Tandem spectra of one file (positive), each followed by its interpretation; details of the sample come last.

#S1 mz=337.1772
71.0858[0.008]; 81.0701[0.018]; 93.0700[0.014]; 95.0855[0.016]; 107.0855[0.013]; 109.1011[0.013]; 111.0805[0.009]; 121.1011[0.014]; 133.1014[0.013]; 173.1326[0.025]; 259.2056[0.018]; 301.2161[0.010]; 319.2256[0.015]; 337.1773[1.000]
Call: C20H26NaO3+; most likely C20H26O3 as [M+Na]+. No structure assigned. (p = 0.96). RT 5.1 min.
Peak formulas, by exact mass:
m/z 71.0858 C5H11+
m/z 81.0701 C6H9+
m/z 93.0700 C7H9+
m/z 95.0855 C7H11+
m/z 107.0855 C8H11+
m/z 109.1011 C8H13+
m/z 111.0805 C7H11O+
m/z 121.1011 C9H13+
m/z 133.1014 C10H13+
m/z 173.1326 C13H17+
m/z 337.1773 C20H26NaO3+ (precursor)

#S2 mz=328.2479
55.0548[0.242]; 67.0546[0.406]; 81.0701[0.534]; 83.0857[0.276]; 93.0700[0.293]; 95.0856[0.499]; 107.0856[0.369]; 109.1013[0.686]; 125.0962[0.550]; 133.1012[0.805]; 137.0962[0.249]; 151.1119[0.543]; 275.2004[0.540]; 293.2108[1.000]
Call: C18H34NO4+; most likely C18H30O4 as [M+NH4]+. No structure assigned. (p = 0.99). RT 5.1 min.
Peak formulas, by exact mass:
m/z 55.0548 C4H7+
m/z 67.0546 C5H7+
m/z 81.0701 C6H9+
m/z 83.0857 C6H11+
m/z 93.0700 C7H9+
m/z 95.0856 C7H11+
m/z 107.0856 C8H11+
m/z 109.1013 C8H13+
m/z 125.0962 C8H13O+
m/z 133.1012 C10H13+
m/z 137.0962 C9H13O+
m/z 151.1119 C10H15O+
m/z 275.2004 C18H27O2+ (loss of 2 H2O + NH3)
m/z 293.2108 C18H29O3+ (loss of H2O + NH3)

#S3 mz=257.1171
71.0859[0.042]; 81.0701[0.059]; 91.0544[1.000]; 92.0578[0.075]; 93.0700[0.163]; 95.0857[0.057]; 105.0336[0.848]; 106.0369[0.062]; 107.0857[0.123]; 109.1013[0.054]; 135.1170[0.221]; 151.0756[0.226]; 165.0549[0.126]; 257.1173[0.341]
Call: C16H17O3+; most likely C16H16O3 as [M+H]+. No structure assigned. (p = 0.96). RT 5.1 min.
Peak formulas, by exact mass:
m/z 71.0859 C5H11+
m/z 81.0701 C6H9+
m/z 91.0544 C7H7+
m/z 93.0700 C7H9+
m/z 95.0857 C7H11+
m/z 105.0336 C7H5O+
m/z 107.0857 C8H11+
m/z 109.1013 C8H13+
m/z 151.0756 C9H11O2+
m/z 165.0549 C9H9O3+ (loss of C7H8)
m/z 257.1173 C16H17O3+ (precursor)

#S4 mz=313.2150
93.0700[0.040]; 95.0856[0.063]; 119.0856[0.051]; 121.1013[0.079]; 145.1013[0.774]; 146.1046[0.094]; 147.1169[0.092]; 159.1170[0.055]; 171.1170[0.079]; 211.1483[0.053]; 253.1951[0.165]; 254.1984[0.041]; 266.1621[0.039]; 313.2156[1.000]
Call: Ion formula C21H29O2+; adduct and structure open. (p = 0.99). RT 5.2 min.
Peak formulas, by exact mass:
m/z 93.0700 C7H9+
m/z 95.0856 C7H11+
m/z 119.0856 C9H11+
m/z 121.1013 C9H13+
m/z 145.1013 C11H13+
m/z 147.1169 C11H15+
m/z 159.1170 C12H15+
m/z 171.1170 C13H15+
m/z 211.1483 C16H19+
m/z 253.1951 C19H25+ (loss of C2H4O2)
m/z 313.2156 C21H29O2+ (precursor)

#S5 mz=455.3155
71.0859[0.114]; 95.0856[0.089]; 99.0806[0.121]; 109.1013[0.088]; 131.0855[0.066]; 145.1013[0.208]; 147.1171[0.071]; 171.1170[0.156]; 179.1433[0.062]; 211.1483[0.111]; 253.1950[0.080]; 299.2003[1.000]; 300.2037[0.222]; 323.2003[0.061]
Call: Best ion formula, uncertain: C29H43O4+. (p = 0.57). RT 5.2 min.
Peak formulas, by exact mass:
m/z 71.0859 C5H11+
m/z 95.0856 C7H11+
m/z 99.0806 C6H11O+
m/z 109.1013 C8H13+
m/z 131.0855 C10H11+
m/z 145.1013 C11H13+
m/z 147.1171 C11H15+
m/z 171.1170 C13H15+
m/z 179.1433 C12H19O+
m/z 211.1483 C16H19+
m/z 253.1950 C19H25+
m/z 299.2003 C20H27O2+
m/z 323.2003 C22H27O2+

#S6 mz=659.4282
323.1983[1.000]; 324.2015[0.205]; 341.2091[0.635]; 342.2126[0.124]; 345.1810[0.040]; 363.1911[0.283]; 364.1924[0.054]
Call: C40H60NaO6+; most likely C20H30O3 as [2M+Na]+. No structure assigned. Another ion of the same compound would help confirm this. (p = 0.91). RT 5.2 min.
Peak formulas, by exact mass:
m/z 323.1983 C20H28NaO2+
m/z 345.1810 C22H26NaO2+
m/z 363.1911 C22H28NaO3+

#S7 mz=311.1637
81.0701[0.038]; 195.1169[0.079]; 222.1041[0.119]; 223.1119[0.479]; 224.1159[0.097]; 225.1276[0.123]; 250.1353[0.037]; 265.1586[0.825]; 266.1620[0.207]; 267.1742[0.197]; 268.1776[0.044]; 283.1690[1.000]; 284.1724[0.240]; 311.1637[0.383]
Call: Ion formula C20H23O3+; adduct and structure open. (p = 0.97). RT 5.2 min.
Peak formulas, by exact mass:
m/z 195.1169 C15H15+
m/z 222.1041 C16H14O+•
m/z 223.1119 C16H15O+ (loss of C4H8O2)
m/z 225.1276 C16H17O+ (loss of C4H6O2)
m/z 265.1586 C19H21O+ (loss of CH2O2)
m/z 267.1742 C19H23O+ (loss of CO2)
m/z 283.1690 C19H23O2+ (loss of CO)
m/z 311.1637 C20H23O3+ (precursor)

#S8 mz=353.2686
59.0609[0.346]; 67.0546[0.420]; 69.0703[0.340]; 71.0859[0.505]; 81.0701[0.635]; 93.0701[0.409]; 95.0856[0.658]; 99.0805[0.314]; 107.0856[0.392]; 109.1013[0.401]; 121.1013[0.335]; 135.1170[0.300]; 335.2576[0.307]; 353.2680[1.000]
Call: Ion formula C21H37O4+; adduct and structure open. (p = 1.00). RT 5.2 min.
Peak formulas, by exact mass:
m/z 67.0546 C5H7+
m/z 69.0703 C5H9+
m/z 71.0859 C5H11+
m/z 81.0701 C6H9+
m/z 93.0701 C7H9+
m/z 95.0856 C7H11+
m/z 99.0805 C6H11O+
m/z 107.0856 C8H11+
m/z 109.1013 C8H13+
m/z 121.1013 C9H13+
m/z 135.1170 C10H15+
m/z 335.2576 C21H35O3+ (loss of H2O)
m/z 353.2680 C21H37O4+ (precursor)

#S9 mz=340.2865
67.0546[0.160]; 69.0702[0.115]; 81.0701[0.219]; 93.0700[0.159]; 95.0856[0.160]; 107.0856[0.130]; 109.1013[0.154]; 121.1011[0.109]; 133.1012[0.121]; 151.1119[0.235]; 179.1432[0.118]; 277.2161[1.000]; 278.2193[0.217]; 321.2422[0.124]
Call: Ion formula C20H38NO3+; adduct and structure open. (p = 0.99). RT 5.3 min.
Peak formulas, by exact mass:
m/z 67.0546 C5H7+
m/z 69.0702 C5H9+
m/z 81.0701 C6H9+
m/z 93.0700 C7H9+
m/z 95.0856 C7H11+
m/z 107.0856 C8H11+
m/z 109.1013 C8H13+
m/z 121.1011 C9H13+
m/z 133.1012 C10H13+
m/z 151.1119 C10H15O+
m/z 179.1432 C12H19O+
m/z 277.2161 C18H29O2+ (loss of C2H9NO)

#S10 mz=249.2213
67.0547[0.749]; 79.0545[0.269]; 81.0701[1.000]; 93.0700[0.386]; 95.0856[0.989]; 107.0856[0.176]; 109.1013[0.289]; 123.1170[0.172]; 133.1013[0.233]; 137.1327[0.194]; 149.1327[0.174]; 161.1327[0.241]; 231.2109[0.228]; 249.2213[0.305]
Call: Ion formula C17H29O+; adduct and structure open. (p = 1.00). RT 5.3 min.
Peak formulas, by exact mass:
m/z 67.0547 C5H7+
m/z 79.0545 C6H7+
m/z 81.0701 C6H9+
m/z 93.0700 C7H9+
m/z 95.0856 C7H11+
m/z 107.0856 C8H11+
m/z 109.1013 C8H13+
m/z 123.1170 C9H15+
m/z 133.1013 C10H13+
m/z 137.1327 C10H17+
m/z 149.1327 C11H17+
m/z 161.1327 C12H17+ (loss of C5H12O)
m/z 231.2109 C17H27+ (loss of H2O)
m/z 249.2213 C17H29O+ (precursor)

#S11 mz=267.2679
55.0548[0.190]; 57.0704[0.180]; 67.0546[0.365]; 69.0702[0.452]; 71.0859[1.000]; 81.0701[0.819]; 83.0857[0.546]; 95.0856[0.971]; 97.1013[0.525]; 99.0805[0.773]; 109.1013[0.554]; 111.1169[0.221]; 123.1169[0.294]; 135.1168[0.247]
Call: Ion formula C18H35O+; adduct and structure open. Likely class: Fatty Acyls. (p = 1.00). RT 5.4 min.
Peak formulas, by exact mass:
m/z 55.0548 C4H7+
m/z 57.0704 C4H9+
m/z 67.0546 C5H7+
m/z 69.0702 C5H9+
m/z 71.0859 C5H11+
m/z 81.0701 C6H9+
m/z 83.0857 C6H11+
m/z 95.0856 C7H11+
m/z 97.1013 C7H13+
m/z 99.0805 C6H11O+
m/z 109.1013 C8H13+
m/z 111.1169 C8H15+
m/z 123.1169 C9H15+
m/z 135.1168 C10H15+

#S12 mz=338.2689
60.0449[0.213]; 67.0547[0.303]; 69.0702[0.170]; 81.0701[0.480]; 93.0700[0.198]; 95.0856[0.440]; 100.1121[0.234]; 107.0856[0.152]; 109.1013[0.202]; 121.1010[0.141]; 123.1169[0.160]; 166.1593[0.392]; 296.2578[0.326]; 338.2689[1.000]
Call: Ion formula C20H36NO3+; adduct and structure open. (p = 1.00). RT 5.4 min.
Peak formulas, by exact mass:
m/z 60.0449 C2H6NO+
m/z 67.0547 C5H7+
m/z 69.0702 C5H9+
m/z 81.0701 C6H9+
m/z 93.0700 C7H9+
m/z 95.0856 C7H11+
m/z 100.1121 C6H14N+
m/z 107.0856 C8H11+
m/z 109.1013 C8H13+
m/z 121.1010 C9H13+
m/z 123.1169 C9H15+
m/z 166.1593 C11H20N+
m/z 296.2578 C18H34NO2+ (loss of C2H2O)
m/z 338.2689 C20H36NO3+ (precursor)

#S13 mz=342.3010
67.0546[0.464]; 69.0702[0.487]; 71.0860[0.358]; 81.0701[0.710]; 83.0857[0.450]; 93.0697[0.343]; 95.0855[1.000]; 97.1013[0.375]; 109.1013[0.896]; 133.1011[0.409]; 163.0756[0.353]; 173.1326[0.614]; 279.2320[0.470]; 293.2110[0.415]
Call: C20H40NO3+; most likely C20H36O3 as [M+NH4]+. No structure assigned. (p = 0.92). RT 5.4 min.
Peak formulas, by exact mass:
m/z 67.0546 C5H7+
m/z 69.0702 C5H9+
m/z 71.0860 C5H11+
m/z 81.0701 C6H9+
m/z 83.0857 C6H11+
m/z 93.0697 C7H9+
m/z 95.0855 C7H11+
m/z 97.1013 C7H13+
m/z 109.1013 C8H13+
m/z 133.1011 C10H13+
m/z 173.1326 C13H17+
m/z 279.2320 C18H31O2+ (loss of C2H9NO)

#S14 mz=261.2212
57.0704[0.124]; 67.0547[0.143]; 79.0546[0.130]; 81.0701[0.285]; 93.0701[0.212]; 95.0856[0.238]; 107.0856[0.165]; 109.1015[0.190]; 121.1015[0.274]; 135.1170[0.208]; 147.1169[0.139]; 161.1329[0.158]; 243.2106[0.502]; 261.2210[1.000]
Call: Ion formula C18H29O+; adduct and structure open. Likely class: Fatty Acyls. (p = 1.00). RT 5.4 min.
Peak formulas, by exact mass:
m/z 57.0704 C4H9+
m/z 67.0547 C5H7+
m/z 79.0546 C6H7+
m/z 81.0701 C6H9+
m/z 93.0701 C7H9+
m/z 95.0856 C7H11+
m/z 107.0856 C8H11+
m/z 109.1015 C8H13+
m/z 121.1015 C9H13+
m/z 135.1170 C10H15+
m/z 147.1169 C11H15+
m/z 161.1329 C12H17+
m/z 243.2106 C18H27+ (loss of H2O)
m/z 261.2210 C18H29O+ (precursor)

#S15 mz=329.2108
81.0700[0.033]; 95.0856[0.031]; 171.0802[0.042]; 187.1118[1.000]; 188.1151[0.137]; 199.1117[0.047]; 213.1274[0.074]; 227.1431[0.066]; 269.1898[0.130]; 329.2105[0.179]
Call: C21H29O3+; most likely C21H28O3 as [M+H]+. No structure assigned. Likely class: Prenol lipids. (p = 0.95). RT 5.5 min.
Peak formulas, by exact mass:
m/z 171.0802 C12H11O+
m/z 187.1118 C13H15O+
m/z 199.1117 C14H15O+
m/z 213.1274 C15H17O+
m/z 227.1431 C16H19O+
m/z 269.1898 C19H25O+ (loss of C2H4O2)
m/z 329.2105 C21H29O3+ (precursor)
Possible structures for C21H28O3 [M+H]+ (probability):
methyl 7-oxodehydroabietate, COC(=O)C1(C)CCCC2(C)c3ccc(C(C)C)cc3C(=O)CC12, p=49%
COC(=O)C1(C)CCCC2(C)c3cc(O)c(C(C)C)cc3C=CC12, p=14%
C=C(C)c1cc(O)cc2c1CCC1C(C)(C(=O)OC)CCCC21C, p=6%
not listed, p=31%

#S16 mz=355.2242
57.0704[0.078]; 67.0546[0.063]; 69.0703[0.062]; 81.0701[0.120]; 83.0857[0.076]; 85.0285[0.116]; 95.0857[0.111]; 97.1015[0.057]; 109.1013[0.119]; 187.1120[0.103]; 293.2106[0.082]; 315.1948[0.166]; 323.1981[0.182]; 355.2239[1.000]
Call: C21H32NaO3+; most likely C21H32O3 as [M+Na]+. No structure assigned. (p = 0.92). RT 5.5 min.
Peak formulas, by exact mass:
m/z 57.0704 C4H9+
m/z 67.0546 C5H7+
m/z 69.0703 C5H9+
m/z 81.0701 C6H9+
m/z 83.0857 C6H11+
m/z 85.0285 C4H5O2+
m/z 95.0857 C7H11+
m/z 97.1015 C7H13+
m/z 109.1013 C8H13+
m/z 187.1120 C13H15O+
m/z 323.1981 C20H28NaO2+ (loss of CH4O)
m/z 355.2239 C21H32NaO3+ (precursor)

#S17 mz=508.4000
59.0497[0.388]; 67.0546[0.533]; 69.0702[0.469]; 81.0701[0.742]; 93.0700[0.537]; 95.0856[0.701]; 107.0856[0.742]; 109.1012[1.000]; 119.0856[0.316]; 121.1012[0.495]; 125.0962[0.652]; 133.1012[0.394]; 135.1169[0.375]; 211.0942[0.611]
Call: C30H54NO5+; most likely C30H50O5 as [M+NH4]+. No structure assigned. (p = 0.90). RT 5.6 min.
Peak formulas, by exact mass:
m/z 59.0497 C3H7O+
m/z 67.0546 C5H7+
m/z 69.0702 C5H9+
m/z 81.0701 C6H9+
m/z 93.0700 C7H9+
m/z 95.0856 C7H11+
m/z 107.0856 C8H11+
m/z 109.1012 C8H13+
m/z 119.0856 C9H11+
m/z 121.1012 C9H13+
m/z 125.0962 C8H13O+
m/z 133.1012 C10H13+
m/z 135.1169 C10H15+

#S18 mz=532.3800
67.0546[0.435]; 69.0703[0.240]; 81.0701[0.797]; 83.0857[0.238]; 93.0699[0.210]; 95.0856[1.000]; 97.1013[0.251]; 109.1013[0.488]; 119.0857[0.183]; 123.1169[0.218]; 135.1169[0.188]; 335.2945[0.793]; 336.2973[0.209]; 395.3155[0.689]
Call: C28H54NO8+; most likely C28H50O8 as [M+NH4]+. No structure assigned. (p = 0.98). RT 5.6 min.
Peak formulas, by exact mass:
m/z 67.0546 C5H7+
m/z 69.0703 C5H9+
m/z 81.0701 C6H9+
m/z 83.0857 C6H11+
m/z 93.0699 C7H9+
m/z 95.0856 C7H11+
m/z 97.1013 C7H13+
m/z 109.1013 C8H13+
m/z 119.0857 C9H11+
m/z 123.1169 C9H15+
m/z 135.1169 C10H15+
m/z 335.2945 C22H39O2+
m/z 395.3155 C24H43O4+

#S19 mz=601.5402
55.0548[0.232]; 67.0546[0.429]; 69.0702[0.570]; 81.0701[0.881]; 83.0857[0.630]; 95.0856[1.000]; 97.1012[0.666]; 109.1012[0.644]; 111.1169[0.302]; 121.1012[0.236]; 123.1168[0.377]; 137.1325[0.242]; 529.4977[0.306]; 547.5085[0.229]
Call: C36H73O6+; most likely C36H72O6 as [M+H]+. No structure assigned. (p = 0.98). RT 5.8 min.
Peak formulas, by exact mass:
m/z 55.0548 C4H7+
m/z 67.0546 C5H7+
m/z 69.0702 C5H9+
m/z 81.0701 C6H9+
m/z 83.0857 C6H11+
m/z 95.0856 C7H11+
m/z 97.1012 C7H13+
m/z 109.1012 C8H13+
m/z 111.1169 C8H15+
m/z 121.1012 C9H13+
m/z 123.1168 C9H15+
m/z 137.1325 C10H17+
m/z 529.4977 C36H65O2+ (loss of H8O4)
m/z 547.5085 C36H67O3+ (loss of 3 H2O)

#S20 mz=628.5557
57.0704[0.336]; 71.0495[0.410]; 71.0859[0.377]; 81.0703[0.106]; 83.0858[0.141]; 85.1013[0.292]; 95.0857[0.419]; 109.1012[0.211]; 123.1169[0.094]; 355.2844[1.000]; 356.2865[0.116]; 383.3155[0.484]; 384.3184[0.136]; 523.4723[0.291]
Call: C37H74NO6+; most likely C37H70O6 as [M+NH4]+. No structure assigned. Likely class: Glycerolipids. (p = 0.97). RT 6.2 min.
Peak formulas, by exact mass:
m/z 57.0704 C4H9+
m/z 71.0495 C4H7O+
m/z 71.0859 C5H11+
m/z 81.0703 C6H9+
m/z 83.0858 C6H11+
m/z 85.1013 C6H13+
m/z 95.0857 C7H11+
m/z 109.1012 C8H13+
m/z 123.1169 C9H15+
m/z 355.2844 C21H39O4+
m/z 383.3155 C23H43O4+
m/z 523.4723 C33H63O4+

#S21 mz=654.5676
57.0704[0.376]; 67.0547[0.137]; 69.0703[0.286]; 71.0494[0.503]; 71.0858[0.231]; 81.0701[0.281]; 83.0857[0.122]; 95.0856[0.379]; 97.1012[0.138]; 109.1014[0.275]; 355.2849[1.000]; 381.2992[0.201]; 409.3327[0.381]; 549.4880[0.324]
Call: C39H76NO6+; most likely C39H72O6 as [M+NH4]+. No structure assigned. Likely class: Glycerolipids. (p = 0.97). RT 6.3 min.
Peak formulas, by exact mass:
m/z 57.0704 C4H9+
m/z 67.0547 C5H7+
m/z 69.0703 C5H9+
m/z 71.0494 C4H7O+
m/z 71.0858 C5H11+
m/z 81.0701 C6H9+
m/z 83.0857 C6H11+
m/z 95.0856 C7H11+
m/z 97.1012 C7H13+
m/z 109.1014 C8H13+
m/z 355.2849 C21H39O4+
m/z 381.2992 C23H41O4+
m/z 409.3327 C25H45O4+
m/z 549.4880 C35H65O4+

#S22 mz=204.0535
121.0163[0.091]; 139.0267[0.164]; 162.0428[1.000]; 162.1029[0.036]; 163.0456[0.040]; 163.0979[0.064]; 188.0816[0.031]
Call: C8H11KN3O+; most likely C8H11N3O as [M+K]+. No structure assigned. Likely class: Organonitrogen compounds. Another ion of the same compound would help confirm this. (p = 0.93). RT 6.6 min.
Peak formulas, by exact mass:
m/z 121.0163 C4H6KN2+ (loss of C4H5NO)
m/z 139.0267 C4H8KN2O+ (loss of C4H3N)
m/z 162.0428 C6H9KN3+ (loss of C2H2O)

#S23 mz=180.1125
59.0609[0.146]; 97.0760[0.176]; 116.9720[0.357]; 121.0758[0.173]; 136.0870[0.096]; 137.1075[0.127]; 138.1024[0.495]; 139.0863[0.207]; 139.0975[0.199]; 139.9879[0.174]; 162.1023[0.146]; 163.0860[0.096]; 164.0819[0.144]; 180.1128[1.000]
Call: Ion formula C9H14N3O+; adduct and structure open. (p = 0.99). RT 7.6 min.
Peak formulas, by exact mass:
m/z 59.0609 C2H7N2+
m/z 97.0760 C5H9N2+ (loss of C4H5NO)
m/z 121.0758 C7H9N2+ (loss of C2H5NO)
m/z 136.0870 C7H10N3+ (loss of C2H4O)
m/z 137.1075 C8H13N2+ (loss of HNCO)
m/z 138.1024 C7H12N3+ (loss of C2H2O)
m/z 139.0863 C7H11N2O+ (loss of C2H3N)
m/z 162.1023 C9H12N3+ (loss of H2O)
m/z 163.0860 C9H11N2O+ (loss of NH3)
m/z 164.0819 C8H10N3O+ (loss of CH4)
m/z 180.1128 C9H14N3O+ (precursor)

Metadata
Instrument: Q Exactive
Preparation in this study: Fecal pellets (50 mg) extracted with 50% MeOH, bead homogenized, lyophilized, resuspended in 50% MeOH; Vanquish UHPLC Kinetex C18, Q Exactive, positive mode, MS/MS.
Run type: medium control
Material: bedding
Study: ONR RatStudy
